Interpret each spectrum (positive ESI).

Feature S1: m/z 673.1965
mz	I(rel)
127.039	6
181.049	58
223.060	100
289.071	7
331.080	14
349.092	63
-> Composition C29H37O18+; not identified further. Estimated probability 0.99. tR 2.3 min.
Assigned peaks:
  349.092 C17H17O8+
  331.080 C17H15O7+
  289.071 C15H13O6+
  223.060 C11H11O5+
  181.049 C9H9O4+
  127.039 C6H7O3+

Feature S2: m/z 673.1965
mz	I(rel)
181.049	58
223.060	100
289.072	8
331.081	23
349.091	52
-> Composition C29H37O18+; not identified further. Estimated probability 0.99. tR 2.3 min.
Assigned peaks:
  349.091 C17H17O8+
  331.081 C17H15O7+
  223.060 C11H11O5+
  181.049 C9H9O4+

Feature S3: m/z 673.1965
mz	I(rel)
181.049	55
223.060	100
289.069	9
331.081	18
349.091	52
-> Ion C29H37O18+, likely [M+H]+ of C29H36O18; structure open. Estimated probability 0.97. tR 1.9 min.
Assigned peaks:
  349.091 C17H17O8+
  331.081 C17H15O7+
  223.060 C11H11O5+
  181.049 C9H9O4+

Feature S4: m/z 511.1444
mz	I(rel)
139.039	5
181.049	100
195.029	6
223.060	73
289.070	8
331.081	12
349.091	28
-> Composition C23H27O13+; not identified further. Estimated probability 1.00. tR 2.3 min.
Assigned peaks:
  349.091 C17H17O8+
  331.081 C17H15O7+
  289.070 C15H13O6+
  223.060 C11H11O5+
  195.029 C9H7O5+
  181.049 C9H9O4+
  139.039 C7H7O3+

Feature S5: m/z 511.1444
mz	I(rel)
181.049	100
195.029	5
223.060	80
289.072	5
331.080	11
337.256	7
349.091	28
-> Ion C23H27O13+, likely [M+H]+ of C23H26O13; structure open. Estimated probability 0.97. tR 2.3 min.
Chance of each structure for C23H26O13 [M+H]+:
  COc1cc(C(=O)C(=Cc2c(O)cc(O)cc2O)OC2OC(CO)C(O)C(O)C2O)cc(OC)c1O (10%)
  other (90%)
Assigned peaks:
  349.091 C17H17O8+
  331.080 C17H15O7+
  223.060 C11H11O5+
  195.029 C9H7O5+
  181.049 C9H9O4+

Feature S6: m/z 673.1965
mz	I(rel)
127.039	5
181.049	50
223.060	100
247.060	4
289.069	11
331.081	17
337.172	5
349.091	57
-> Ion C29H37O18+, likely [M+H]+ of C29H36O18; structure open. Estimated probability 0.97. tR 2.4 min.
Assigned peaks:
  349.091 C17H17O8+
  331.081 C17H15O7+
  247.060 C13H11O5+
  223.060 C11H11O5+
  181.049 C9H9O4+
  127.039 C6H7O3+

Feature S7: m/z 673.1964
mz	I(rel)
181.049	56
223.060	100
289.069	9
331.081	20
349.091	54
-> Ion C29H37O18+, likely [M+H]+ of C29H36O18; structure open. Estimated probability 0.97. tR 2.3 min.
Assigned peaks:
  349.091 C17H17O8+
  331.081 C17H15O7+
  223.060 C11H11O5+
  181.049 C9H9O4+

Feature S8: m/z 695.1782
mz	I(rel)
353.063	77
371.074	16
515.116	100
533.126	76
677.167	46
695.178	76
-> Best ion formula, uncertain: C29H36NaO18+. Estimated probability 0.60. tR 2.3 min.
Assigned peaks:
  695.178 C29H36NaO18+ (precursor)
  677.167 C29H34NaO17+
  533.126 C23H26NaO13+
  515.116 C23H24NaO12+
  371.074 C17H16NaO8+
  353.063 C17H14NaO7+

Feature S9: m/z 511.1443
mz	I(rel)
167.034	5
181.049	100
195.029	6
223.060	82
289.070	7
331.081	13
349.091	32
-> Composition C23H27O13+; not identified further. Estimated probability 1.00. tR 2.4 min.
Assigned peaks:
  349.091 C17H17O8+
  331.081 C17H15O7+
  289.070 C15H13O6+
  223.060 C11H11O5+
  195.029 C9H7O5+
  181.049 C9H9O4+
  167.034 C8H7O4+

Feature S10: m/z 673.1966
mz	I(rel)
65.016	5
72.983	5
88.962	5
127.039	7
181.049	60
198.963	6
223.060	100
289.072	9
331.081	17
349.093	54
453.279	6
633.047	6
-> Ion C29H37O18+, likely [M+H]+ of C29H36O18; structure open. Estimated probability 0.96. tR 2.3 min.
Assigned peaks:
  349.093 C17H17O8+
  331.081 C17H15O7+
  223.060 C11H11O5+
  181.049 C9H9O4+
  127.039 C6H7O3+

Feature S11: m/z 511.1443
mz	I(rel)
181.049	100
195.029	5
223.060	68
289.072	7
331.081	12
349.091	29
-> Ion C23H27O13+, likely [M+H]+ of C23H26O13; structure open. Estimated probability 0.99. tR 2.3 min.
Chance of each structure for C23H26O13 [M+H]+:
  COc1cc(C(=O)C(=Cc2c(O)cc(O)cc2O)OC2OC(CO)C(O)C(O)C2O)cc(OC)c1O (10%)
  other (90%)
Assigned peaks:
  349.091 C17H17O8+
  331.081 C17H15O7+
  223.060 C11H11O5+
  195.029 C9H7O5+
  181.049 C9H9O4+

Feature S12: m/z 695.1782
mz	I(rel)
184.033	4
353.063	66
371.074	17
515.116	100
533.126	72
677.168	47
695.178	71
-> Best ion formula, uncertain: C29H36NaO18+. Estimated probability 0.60. tR 2.3 min.
Assigned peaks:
  695.178 C29H36NaO18+ (precursor)
  677.168 C29H34NaO17+
  533.126 C23H26NaO13+
  515.116 C23H24NaO12+
  371.074 C17H16NaO8+
  353.063 C17H14NaO7+

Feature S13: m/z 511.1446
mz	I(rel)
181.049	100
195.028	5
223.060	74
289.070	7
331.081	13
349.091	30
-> Composition C23H27O13+; not identified further. Estimated probability 1.00. tR 1.9 min.
Assigned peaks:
  349.091 C17H17O8+
  331.081 C17H15O7+
  289.070 C15H13O6+
  223.060 C11H11O5+
  195.028 C9H7O5+
  181.049 C9H9O4+

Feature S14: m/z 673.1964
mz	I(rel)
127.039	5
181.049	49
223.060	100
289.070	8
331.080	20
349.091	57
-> Composition C29H37O18+; not identified further. Estimated probability 0.99. tR 2.4 min.
Assigned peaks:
  349.091 C17H17O8+
  289.070 C15H13O6+
  223.060 C11H11O5+
  181.049 C9H9O4+
  127.039 C6H7O3+

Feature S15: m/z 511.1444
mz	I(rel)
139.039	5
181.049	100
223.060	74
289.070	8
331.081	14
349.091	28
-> Composition C23H27O13+; not identified further. Estimated probability 1.00. tR 2.3 min.
Assigned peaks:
  349.091 C17H17O8+
  331.081 C17H15O7+
  289.070 C15H13O6+
  223.060 C11H11O5+
  181.049 C9H9O4+
  139.039 C7H7O3+

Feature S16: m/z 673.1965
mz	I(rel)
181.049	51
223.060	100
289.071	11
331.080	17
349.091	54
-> Composition C29H37O18+; not identified further. Estimated probability 0.99. tR 2.3 min.
Assigned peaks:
  349.091 C17H17O8+
  331.080 C17H15O7+
  289.071 C15H13O6+
  223.060 C11H11O5+
  181.049 C9H9O4+

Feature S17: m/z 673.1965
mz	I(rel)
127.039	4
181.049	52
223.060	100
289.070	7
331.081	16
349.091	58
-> Composition C29H37O18+; not identified further. Estimated probability 0.99. tR 2.4 min.
Assigned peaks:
  349.091 C17H17O8+
  331.081 C17H15O7+
  289.070 C15H13O6+
  223.060 C11H11O5+
  181.049 C9H9O4+
  127.039 C6H7O3+

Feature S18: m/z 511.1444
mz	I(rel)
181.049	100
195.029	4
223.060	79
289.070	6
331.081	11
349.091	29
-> Composition C23H27O13+; not identified further. Estimated probability 1.00. tR 2.3 min.
Assigned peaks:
  349.091 C17H17O8+
  331.081 C17H15O7+
  289.070 C15H13O6+
  223.060 C11H11O5+
  195.029 C9H7O5+
  181.049 C9H9O4+

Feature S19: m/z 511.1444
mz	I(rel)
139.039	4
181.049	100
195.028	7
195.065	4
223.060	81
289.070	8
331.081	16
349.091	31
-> Composition C23H27O13+; not identified further. Estimated probability 1.00. tR 2.4 min.
Assigned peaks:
  349.091 C17H17O8+
  331.081 C17H15O7+
  289.070 C15H13O6+
  223.060 C11H11O5+
  195.065 C10H11O4+
  195.028 C9H7O5+
  181.049 C9H9O4+
  139.039 C7H7O3+

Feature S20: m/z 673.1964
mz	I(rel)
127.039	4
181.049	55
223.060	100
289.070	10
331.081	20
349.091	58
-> Composition C29H37O18+; not identified further. Estimated probability 0.99. tR 2.3 min.
Assigned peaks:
  349.091 C17H17O8+
  331.081 C17H15O7+
  289.070 C15H13O6+
  223.060 C11H11O5+
  181.049 C9H9O4+
  127.039 C6H7O3+

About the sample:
Organism: Thunbergia battiscombei
MS platform: Orbitrap Fusion
Sample metadata: material: flower; setting: botanical garden, adult live plants
Title: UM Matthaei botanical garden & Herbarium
Keywords: Plant peptides
